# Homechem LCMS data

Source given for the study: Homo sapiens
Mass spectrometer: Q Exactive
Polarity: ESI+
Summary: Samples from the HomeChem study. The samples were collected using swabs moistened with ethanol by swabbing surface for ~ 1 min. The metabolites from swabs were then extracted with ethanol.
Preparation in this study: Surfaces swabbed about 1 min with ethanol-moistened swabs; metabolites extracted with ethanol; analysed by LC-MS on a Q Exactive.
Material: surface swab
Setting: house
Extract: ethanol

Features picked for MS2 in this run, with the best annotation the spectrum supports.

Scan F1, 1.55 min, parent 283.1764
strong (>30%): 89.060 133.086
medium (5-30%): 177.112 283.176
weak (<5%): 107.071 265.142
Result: Putatively Hexaethylene glycol (C12H26O7, [M+H]+): O(CCOCCOCCO)CCOCCOCCO.
Peak formulas, by exact mass: 89.060 C4H9O2+ from *CCOCCO; 133.086 C6H13O3+ from *CCOCCOCCO; 177.112 C8H17O4+ from *CCOCCOCCOCCO; 283.176 C12H27O7+ precursor

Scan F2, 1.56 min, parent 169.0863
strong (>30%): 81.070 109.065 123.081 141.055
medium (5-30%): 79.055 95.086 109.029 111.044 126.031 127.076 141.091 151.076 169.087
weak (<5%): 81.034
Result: Composition C9H13O3+; not identified further. (p = 1.00).
Peak formulas, by exact mass: 79.055 C6H7+ loss of C3H6O3; 81.034 C5H5O+ loss of C4H8O2; 81.070 C6H9+ loss of C3H4O3; 95.086 C7H11+ loss of C2H2O3; 109.029 C6H5O2+ loss of C3H8O; 109.065 C7H9O+ loss of C2H4O2; 111.044 C6H7O2+ loss of C3H6O; 126.031 C6H6O3+•; 127.076 C7H11O2+ loss of C2H2O; 141.055 C7H9O3+ loss of C2H4; 141.091 C8H13O2+ loss of CO; 151.076 C9H11O2+ loss of H2O; 169.087 C9H13O3+ precursor

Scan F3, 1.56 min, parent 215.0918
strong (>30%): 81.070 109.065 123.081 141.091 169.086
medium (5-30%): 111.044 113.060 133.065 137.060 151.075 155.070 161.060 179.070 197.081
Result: Composition C10H15O5+; not identified further. (p = 0.99).
Peak formulas, by exact mass: 81.070 C6H9+; 109.065 C7H9O+; 111.044 C6H7O2+; 113.060 C6H9O2+; 133.065 C9H9O+ loss of CH6O4; 137.060 C8H9O2+ loss of C2H6O3; 141.091 C8H13O2+ loss of C2H2O3; 151.075 C9H11O2+ loss of CH2O2 + H2O; 155.070 C8H11O3+ loss of C2H4O2; 161.060 C10H9O2+ loss of 3 H2O; 169.086 C9H13O3+ loss of CH2O2; 179.070 C10H11O3+ loss of 2 H2O; 197.081 C10H13O4+ loss of H2O

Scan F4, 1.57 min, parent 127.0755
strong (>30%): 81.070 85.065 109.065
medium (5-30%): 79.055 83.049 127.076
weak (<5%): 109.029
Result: Composition C7H11O2+; not identified further. (p = 1.00).
Peak formulas, by exact mass: 79.055 C6H7+ loss of CH4O2; 81.070 C6H9+ loss of CH2O2; 83.049 C5H7O+ loss of C2H4O; 85.065 C5H9O+ loss of C2H2O; 109.065 C7H9O+ loss of H2O; 127.076 C7H11O2+ precursor

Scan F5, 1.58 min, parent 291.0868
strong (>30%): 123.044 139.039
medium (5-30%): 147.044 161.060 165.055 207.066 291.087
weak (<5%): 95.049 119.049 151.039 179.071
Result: epicatechin, C15H14O6, [M+H]+, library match (level 2). SMILES c1c(O)cc2c(c1O)CC(O)C(c1ccc(O)c(O)c1)O2 Could also be 3`,4,4`,5,7-Pentahydroxyflavan (Oc1cc(O)c2c(c1)OC(c1ccc(O)c(O)c1)CC2O).
Peak formulas, by exact mass: 95.049 C6H7O+; 119.049 C8H7O+; 123.044 C7H7O2+; 139.039 C7H7O3+; 147.044 C9H7O2+; 151.039 C8H7O3+; 161.060 C10H9O2+; 165.055 C9H9O3+; 179.071 C10H11O3+; 207.066 C11H11O4+ loss of C4H4O2; 291.087 C15H15O6+ precursor

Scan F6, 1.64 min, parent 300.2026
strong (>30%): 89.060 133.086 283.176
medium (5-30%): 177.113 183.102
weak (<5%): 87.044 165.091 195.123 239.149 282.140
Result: Hexaethylene glycol, OCCOCCOCCOCCOCCOCCO; C12H26O7, [M+NH4]+. No standard was run. (p = 0.94).
Ranked candidates for C12H26O7 [M+NH4]+: Hexaethylene glycol, OCCOCCOCCOCCOCCOCCO, p=0.94; other, p=0.06
Peak formulas, by exact mass: 89.060 C4H9O2+ from *CCOCCO; 133.086 C6H13O3+ from *CCOCCOCCO; 183.102 C10H15O3+; 283.176 C12H27O7+ loss of NH3

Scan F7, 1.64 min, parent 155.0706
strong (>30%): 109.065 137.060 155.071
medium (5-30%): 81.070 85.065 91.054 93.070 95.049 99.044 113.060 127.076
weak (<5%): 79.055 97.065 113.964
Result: Composition C8H11O3+; not identified further. (p = 0.99).
Peak formulas, by exact mass: 81.070 C6H9+ loss of C2H2O3; 85.065 C5H9O+ loss of C3H2O2; 91.054 C7H7+ loss of CH2O2 + H2O; 93.070 C7H9+ loss of CH2O3; 95.049 C6H7O+ loss of C2H4O2; 99.044 C5H7O2+ loss of C3H4O; 109.065 C7H9O+ loss of CH2O2; 113.060 C6H9O2+ loss of C2H2O; 127.076 C7H11O2+ loss of CO; 137.060 C8H9O2+ loss of H2O; 155.071 C8H11O3+ precursor

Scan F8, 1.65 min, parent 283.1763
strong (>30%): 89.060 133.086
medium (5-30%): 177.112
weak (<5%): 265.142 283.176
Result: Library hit: Hexaethylene glycol; C12H26O7; [M+H]+; O(CCO)CCOCCOCCOCCOCCO. Co-elutes with F6, which gives this ion as a fragment: possibly formed in the source.
Peak formulas, by exact mass: 89.060 C4H9O2+ from *CCOCCO; 133.086 C6H13O3+ from *CCOCCOCCO; 177.112 C8H17O4+ from *CCOCCOCCOCCO; 283.176 C12H27O7+ precursor

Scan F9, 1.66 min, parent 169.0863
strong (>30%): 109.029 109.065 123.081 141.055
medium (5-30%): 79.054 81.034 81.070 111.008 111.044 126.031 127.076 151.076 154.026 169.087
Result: Composition C9H13O3+; not identified further. (p = 1.00).
Peak formulas, by exact mass: 79.054 C6H7+ loss of C3H6O3; 81.034 C5H5O+ loss of C4H8O2; 81.070 C6H9+ loss of C3H4O3; 109.029 C6H5O2+ loss of C3H8O; 109.065 C7H9O+ loss of C2H4O2; 111.008 C5H3O3+ loss of C4H10; 111.044 C6H7O2+ loss of C3H6O; 126.031 C6H6O3+•; 127.076 C7H11O2+ loss of C2H2O; 141.055 C7H9O3+ loss of C2H4; 151.076 C9H11O2+ loss of H2O; 169.087 C9H13O3+ precursor

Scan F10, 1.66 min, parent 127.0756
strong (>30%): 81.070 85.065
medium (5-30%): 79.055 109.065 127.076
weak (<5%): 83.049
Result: Composition C7H11O2+; not identified further. (p = 1.00).
Peak formulas, by exact mass: 79.055 C6H7+ loss of CH4O2; 81.070 C6H9+ loss of CH2O2; 85.065 C5H9O+ loss of C2H2O; 109.065 C7H9O+ loss of H2O; 127.076 C7H11O2+ precursor

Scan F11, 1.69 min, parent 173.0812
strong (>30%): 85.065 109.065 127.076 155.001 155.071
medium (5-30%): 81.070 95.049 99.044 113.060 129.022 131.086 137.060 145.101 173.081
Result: Likely formula C8H12O4 ([M+H]+, ion C8H13O4+). (p = 0.82).
Peak formulas, by exact mass: 81.070 C6H9+ loss of C2H4O4; 85.065 C5H9O+ loss of C3H4O3; 95.049 C6H7O+ loss of C2H6O3; 99.044 C5H7O2+ loss of C3H6O2; 109.065 C7H9O+ loss of CH2O2 + H2O; 113.060 C6H9O2+ loss of C2H4O2; 127.076 C7H11O2+ loss of CH2O2; 137.060 C8H9O2+ loss of 2 H2O; 155.071 C8H11O3+ loss of H2O; 173.081 C8H13O4+ precursor

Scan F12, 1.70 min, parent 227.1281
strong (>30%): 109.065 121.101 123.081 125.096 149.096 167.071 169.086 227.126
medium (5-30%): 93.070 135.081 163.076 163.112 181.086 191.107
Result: Composition C12H19O4+; not identified further. (p = 1.00).
Peak formulas, by exact mass: 93.070 C7H9+; 109.065 C7H9O+; 125.096 C8H13O+; 135.081 C9H11O+ loss of C3H8O3; 149.096 C10H13O+ loss of C2H6O3; 163.076 C10H11O2+ loss of C2H8O2; 163.112 C11H15O+ loss of CH2O2 + H2O; 167.071 C9H11O3+ loss of C3H8O; 169.086 C9H13O3+ loss of C3H6O; 181.086 C10H13O3+ loss of C2H6O; 191.107 C12H15O2+ loss of 2 H2O; 227.126 C12H19O4+ precursor

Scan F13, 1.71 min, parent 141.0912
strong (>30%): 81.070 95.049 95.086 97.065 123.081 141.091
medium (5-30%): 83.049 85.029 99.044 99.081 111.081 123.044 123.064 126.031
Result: Composition C8H13O2+; not identified further. (p = 1.00).
Peak formulas, by exact mass: 81.070 C6H9+ loss of C2H4O2; 83.049 C5H7O+ loss of C3H6O; 85.029 C4H5O2+ loss of C4H8; 95.049 C6H7O+ loss of C2H6O; 95.086 C7H11+ loss of CH2O2; 97.065 C6H9O+ loss of C2H4O; 99.044 C5H7O2+ loss of C3H6; 99.081 C6H11O+ loss of C2H2O; 111.081 C7H11O+ loss of CH2O; 141.091 C8H13O2+ precursor

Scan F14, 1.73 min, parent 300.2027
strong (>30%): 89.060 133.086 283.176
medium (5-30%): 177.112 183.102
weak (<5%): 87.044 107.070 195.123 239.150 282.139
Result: Hexaethylene glycol, OCCOCCOCCOCCOCCOCCO; C12H26O7, [M+NH4]+. No standard was run. (p = 0.95).
Ranked candidates for C12H26O7 [M+NH4]+: Hexaethylene glycol, OCCOCCOCCOCCOCCOCCO, p=0.95; other, p=0.05
Peak formulas, by exact mass: 89.060 C4H9O2+ from *CCOCCO; 133.086 C6H13O3+ from *CCOCCOCCO; 183.102 C10H15O3+; 283.176 C12H27O7+ loss of NH3

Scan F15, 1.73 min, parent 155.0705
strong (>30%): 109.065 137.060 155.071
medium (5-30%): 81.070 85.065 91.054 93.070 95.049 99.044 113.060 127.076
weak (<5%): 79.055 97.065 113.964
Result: Composition C8H11O3+; not identified further. (p = 0.99).
Peak formulas, by exact mass: 81.070 C6H9+ loss of C2H2O3; 85.065 C5H9O+ loss of C3H2O2; 91.054 C7H7+ loss of CH2O2 + H2O; 93.070 C7H9+ loss of CH2O3; 95.049 C6H7O+ loss of C2H4O2; 99.044 C5H7O2+ loss of C3H4O; 109.065 C7H9O+ loss of CH2O2; 113.060 C6H9O2+ loss of C2H2O; 127.076 C7H11O2+ loss of CO; 137.060 C8H9O2+ loss of H2O; 155.071 C8H11O3+ precursor

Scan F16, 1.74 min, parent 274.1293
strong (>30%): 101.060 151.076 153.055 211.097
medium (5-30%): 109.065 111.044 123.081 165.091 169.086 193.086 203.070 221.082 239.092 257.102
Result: Likely formula C12H16O6 ([M+NH4]+, ion C12H20NO6+). (p = 0.96).
Peak formulas, by exact mass: 101.060 C5H9O2+; 109.065 C7H9O+; 111.044 C6H7O2+; 151.076 C9H11O2+; 153.055 C8H9O3+; 165.091 C10H13O2+; 169.086 C9H13O3+; 193.086 C11H13O3+ loss of CH7NO3; 203.070 C12H11O3+ loss of H9NO3; 211.097 C11H15O4+ loss of CH5NO2; 221.082 C12H13O4+ loss of 2 H2O + NH3; 239.092 C12H15O5+ loss of H2O + NH3; 257.102 C12H17O6+ loss of NH3

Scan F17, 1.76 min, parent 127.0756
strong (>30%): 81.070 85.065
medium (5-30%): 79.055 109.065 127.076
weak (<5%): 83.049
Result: Composition C7H11O2+; not identified further. (p = 1.00).
Peak formulas, by exact mass: 79.055 C6H7+ loss of CH4O2; 81.070 C6H9+ loss of CH2O2; 85.065 C5H9O+ loss of C2H2O; 109.065 C7H9O+ loss of H2O; 127.076 C7H11O2+ precursor

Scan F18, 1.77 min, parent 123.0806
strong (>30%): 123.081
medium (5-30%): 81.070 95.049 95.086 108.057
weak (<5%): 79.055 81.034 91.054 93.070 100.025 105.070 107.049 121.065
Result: Composition C8H11O+; not identified further. (p = 1.00).
Peak formulas, by exact mass: 79.055 C6H7+ loss of C2H4O; 81.070 C6H9+ loss of C2H2O; 93.070 C7H9+ loss of CH2O; 95.049 C6H7O+ loss of C2H4; 95.086 C7H11+ loss of CO; 105.070 C8H9+ loss of H2O; 107.049 C7H7O+ loss of CH4; 108.057 C7H8O+•

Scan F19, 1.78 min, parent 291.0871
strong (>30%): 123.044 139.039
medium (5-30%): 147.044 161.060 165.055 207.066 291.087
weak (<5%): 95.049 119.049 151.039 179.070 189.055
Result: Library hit: epicatechin; C15H14O6; [M+H]+; Oc1cc(O)c2c(c1)OC(c1ccc(O)c(O)c1)C(O)C2. Could also be 3`,4,4`,5,7-Pentahydroxyflavan (Oc1cc(O)c2c(c1)OC(c1ccc(O)c(O)c1)CC2O).
Peak formulas, by exact mass: 95.049 C6H7O+; 119.049 C8H7O+; 123.044 C7H7O2+; 139.039 C7H7O3+; 147.044 C9H7O2+; 151.039 C8H7O3+; 161.060 C10H9O2+; 165.055 C9H9O3+; 179.070 C10H11O3+; 189.055 C11H9O3+; 207.066 C11H11O4+ loss of C4H4O2; 291.087 C15H15O6+ precursor

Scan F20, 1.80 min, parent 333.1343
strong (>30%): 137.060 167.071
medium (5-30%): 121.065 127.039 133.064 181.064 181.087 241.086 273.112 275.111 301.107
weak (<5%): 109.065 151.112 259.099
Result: Composition C18H21O6+; not identified further. (p = 1.00).
Peak formulas, by exact mass: 109.065 C7H9O+; 121.065 C8H9O+; 127.039 C6H7O3+; 137.060 C8H9O2+; 151.112 C10H15O+; 167.071 C9H11O3+; 181.064 C13H9O+; 181.087 C10H13O3+; 241.086 C15H13O3+ loss of C3H8O3; 273.112 C16H17O4+ loss of C2H4O2; 301.107 C17H17O5+ loss of CH4O

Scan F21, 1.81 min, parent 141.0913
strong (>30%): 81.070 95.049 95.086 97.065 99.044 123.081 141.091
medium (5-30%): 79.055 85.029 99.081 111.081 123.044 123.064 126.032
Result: Composition C8H13O2+; not identified further. (p = 1.00).
Peak formulas, by exact mass: 79.055 C6H7+ loss of C2H6O2; 81.070 C6H9+ loss of C2H4O2; 85.029 C4H5O2+ loss of C4H8; 95.049 C6H7O+ loss of C2H6O; 95.086 C7H11+ loss of CH2O2; 97.065 C6H9O+ loss of C2H4O; 99.044 C5H7O2+ loss of C3H6; 99.081 C6H11O+ loss of C2H2O; 111.081 C7H11O+ loss of CH2O; 141.091 C8H13O2+ precursor

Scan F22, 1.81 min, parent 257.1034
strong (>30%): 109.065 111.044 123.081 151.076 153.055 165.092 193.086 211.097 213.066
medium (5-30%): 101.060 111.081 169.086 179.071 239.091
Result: Composition C12H17O6+; not identified further. (p = 1.00).
Peak formulas, by exact mass: 101.060 C5H9O2+; 109.065 C7H9O+; 111.044 C6H7O2+; 111.081 C7H11O+; 151.076 C9H11O2+; 153.055 C8H9O3+; 165.092 C10H13O2+ loss of C2H4O4; 169.086 C9H13O3+ loss of C3H4O3; 179.071 C10H11O3+ loss of C2H6O3; 193.086 C11H13O3+ loss of CH2O2 + H2O; 211.097 C11H15O4+ loss of CH2O2

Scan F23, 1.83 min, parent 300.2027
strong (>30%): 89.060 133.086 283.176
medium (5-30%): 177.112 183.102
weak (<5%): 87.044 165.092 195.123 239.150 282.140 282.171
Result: Hexaethylene glycol, OCCOCCOCCOCCOCCOCCO; C12H26O7, [M+NH4]+. No standard was run. (p = 0.94).
Ranked candidates for C12H26O7 [M+NH4]+: Hexaethylene glycol, OCCOCCOCCOCCOCCOCCO, p=0.94; other, p=0.06
Peak formulas, by exact mass: 89.060 C4H9O2+ from *CCOCCO; 133.086 C6H13O3+ from *CCOCCOCCO; 183.102 C10H15O3+; 283.176 C12H27O7+ loss of NH3

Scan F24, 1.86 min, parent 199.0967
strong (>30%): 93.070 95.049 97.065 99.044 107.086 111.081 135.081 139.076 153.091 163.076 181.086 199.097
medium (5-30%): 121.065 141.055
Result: Composition C10H15O4+; not identified further. (p = 1.00).
Peak formulas, by exact mass: 93.070 C7H9+; 95.049 C6H7O+; 97.065 C6H9O+; 99.044 C5H7O2+; 107.086 C8H11+ loss of C2H4O4; 111.081 C7H11O+ loss of C3H4O3; 121.065 C8H9O+ loss of C2H6O3; 135.081 C9H11O+ loss of CH2O2 + H2O; 139.076 C8H11O2+ loss of C2H4O2; 141.055 C7H9O3+ loss of C3H6O; 153.091 C9H13O2+ loss of CH2O2; 163.076 C10H11O2+ loss of 2 H2O; 181.086 C10H13O3+ loss of H2O; 199.097 C10H15O4+ precursor

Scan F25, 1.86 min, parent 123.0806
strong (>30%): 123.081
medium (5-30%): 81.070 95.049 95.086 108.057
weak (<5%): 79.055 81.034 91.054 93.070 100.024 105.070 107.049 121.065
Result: Composition C8H11O+; not identified further. Possibly formed in the source. (p = 1.00).
Peak formulas, by exact mass: 79.055 C6H7+ loss of C2H4O; 81.070 C6H9+ loss of C2H2O; 93.070 C7H9+ loss of CH2O; 95.049 C6H7O+ loss of C2H4; 95.086 C7H11+ loss of CO; 105.070 C8H9+ loss of H2O; 107.049 C7H7O+ loss of CH4; 108.057 C7H8O+•

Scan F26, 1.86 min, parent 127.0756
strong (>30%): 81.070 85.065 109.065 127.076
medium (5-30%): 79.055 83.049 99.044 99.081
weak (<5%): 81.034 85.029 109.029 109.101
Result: Composition C7H11O2+; not identified further. (p = 1.00).
Peak formulas, by exact mass: 79.055 C6H7+ loss of CH4O2; 81.034 C5H5O+ loss of C2H6O; 81.070 C6H9+ loss of CH2O2; 83.049 C5H7O+ loss of C2H4O; 85.065 C5H9O+ loss of C2H2O; 99.044 C5H7O2+ loss of C2H4; 99.081 C6H11O+ loss of CO; 109.065 C7H9O+ loss of H2O; 127.076 C7H11O2+ precursor

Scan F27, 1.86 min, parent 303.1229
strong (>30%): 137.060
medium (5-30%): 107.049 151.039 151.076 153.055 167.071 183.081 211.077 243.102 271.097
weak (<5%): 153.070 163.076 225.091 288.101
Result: Composition C17H19O5+; not identified further. (p = 1.00).
Ranked candidates for C17H18O5 [M+H]+: COc1cc(C2Oc3cc(OC)c(O)cc3C2C)ccc1O, p=0.09; Griffithane D, COC1=CC(=O)C(CCCc2ccc(O)c(OC)c2)=CC1=O, p=0.08; COC1=CC(=O)C(C(C)Cc2ccc(OC)c(O)c2)=CC1=O, p=0.05; other, p=0.78
Peak formulas, by exact mass: 107.049 C7H7O+; 137.060 C8H9O2+; 151.039 C8H7O3+; 151.076 C9H11O2+; 153.055 C8H9O3+; 153.070 C12H9+; 163.076 C10H11O2+; 167.071 C9H11O3+; 183.081 C13H11O+; 225.091 C15H13O2+ loss of C2H6O3; 243.102 C15H15O3+ loss of C2H4O2; 271.097 C16H15O4+ loss of CH4O

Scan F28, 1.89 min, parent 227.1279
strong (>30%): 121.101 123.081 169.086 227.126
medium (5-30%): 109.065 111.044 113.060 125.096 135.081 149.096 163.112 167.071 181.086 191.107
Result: Composition C12H19O4+; not identified further. (p = 1.00).
Peak formulas, by exact mass: 109.065 C7H9O+; 111.044 C6H7O2+; 113.060 C6H9O2+; 125.096 C8H13O+; 135.081 C9H11O+ loss of C3H8O3; 149.096 C10H13O+ loss of C2H6O3; 163.112 C11H15O+ loss of CH2O2 + H2O; 167.071 C9H11O3+ loss of C3H8O; 169.086 C9H13O3+ loss of C3H6O; 181.086 C10H13O3+ loss of C2H6O; 191.107 C12H15O2+ loss of 2 H2O; 227.126 C12H19O4+ precursor

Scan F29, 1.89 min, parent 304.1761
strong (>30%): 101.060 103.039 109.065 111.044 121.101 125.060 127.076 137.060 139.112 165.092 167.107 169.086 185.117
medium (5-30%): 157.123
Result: Composition C14H26NO6+; not identified further. (p = 1.00).
Peak formulas, by exact mass: 101.060 C5H9O2+; 103.039 C4H7O3+; 109.065 C7H9O+; 111.044 C6H7O2+; 125.060 C7H9O2+; 127.076 C7H11O2+; 137.060 C8H9O2+; 139.112 C9H15O+; 157.123 C9H17O2+; 165.092 C10H13O2+; 167.107 C10H15O2+; 169.086 C9H13O3+; 185.117 C10H17O3+

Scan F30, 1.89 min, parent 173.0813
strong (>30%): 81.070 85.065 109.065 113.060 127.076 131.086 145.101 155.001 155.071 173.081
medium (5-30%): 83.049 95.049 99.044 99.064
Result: Likely formula C8H12O4 ([M+H]+, ion C8H13O4+). (p = 0.78).
Peak formulas, by exact mass: 81.070 C6H9+ loss of C2H4O4; 83.049 C5H7O+ loss of C3H6O3; 85.065 C5H9O+ loss of C3H4O3; 95.049 C6H7O+ loss of C2H6O3; 99.044 C5H7O2+ loss of C3H6O2; 109.065 C7H9O+ loss of CH2O2 + H2O; 113.060 C6H9O2+ loss of C2H4O2; 127.076 C7H11O2+ loss of CH2O2; 155.071 C8H11O3+ loss of H2O; 173.081 C8H13O4+ precursor

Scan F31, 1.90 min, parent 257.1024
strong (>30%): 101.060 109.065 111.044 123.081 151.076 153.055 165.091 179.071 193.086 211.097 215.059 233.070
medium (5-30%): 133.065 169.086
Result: Composition C12H17O6+; not identified further. (p = 1.00).
Peak formulas, by exact mass: 101.060 C5H9O2+; 109.065 C7H9O+; 111.044 C6H7O2+; 133.065 C9H9O+; 151.076 C9H11O2+; 153.055 C8H9O3+; 165.091 C10H13O2+ loss of C2H4O4; 169.086 C9H13O3+ loss of C3H4O3; 179.071 C10H11O3+ loss of C2H6O3; 193.086 C11H13O3+ loss of CH2O2 + H2O; 211.097 C11H15O4+ loss of CH2O2

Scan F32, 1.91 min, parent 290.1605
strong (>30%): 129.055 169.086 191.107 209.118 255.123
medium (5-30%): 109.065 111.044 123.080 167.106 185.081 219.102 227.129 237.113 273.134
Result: Composition C13H24NO6+; not identified further. (p = 0.99).
Peak formulas, by exact mass: 109.065 C7H9O+; 111.044 C6H7O2+; 129.055 C6H9O3+; 167.106 C10H15O2+; 169.086 C9H13O3+; 185.081 C9H13O4+; 191.107 C12H15O2+ loss of CH9NO4; 209.118 C12H17O3+ loss of CH7NO3; 219.102 C13H15O3+ loss of H9NO3; 227.129 C12H19O4+ loss of CH5NO2; 237.113 C13H17O4+ loss of 2 H2O + NH3; 255.123 C13H19O5+ loss of H2O + NH3; 273.134 C13H21O6+ loss of NH3

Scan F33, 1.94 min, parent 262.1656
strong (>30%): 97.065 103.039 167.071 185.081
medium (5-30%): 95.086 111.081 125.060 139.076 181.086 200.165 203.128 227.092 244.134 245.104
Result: Composition C12H24NO5+; not identified further. (p = 0.99).
Peak formulas, by exact mass: 95.086 C7H11+; 97.065 C6H9O+; 103.039 C4H7O3+; 111.081 C7H11O+; 125.060 C7H9O2+; 139.076 C8H11O2+; 167.071 C9H11O3+ loss of C3H13NO2; 181.086 C10H13O3+ loss of C2H11NO2; 185.081 C9H13O4+ loss of C3H11NO; 200.165 C11H22NO2+ loss of CH2O3; 203.128 C10H19O4+ loss of C2H5NO
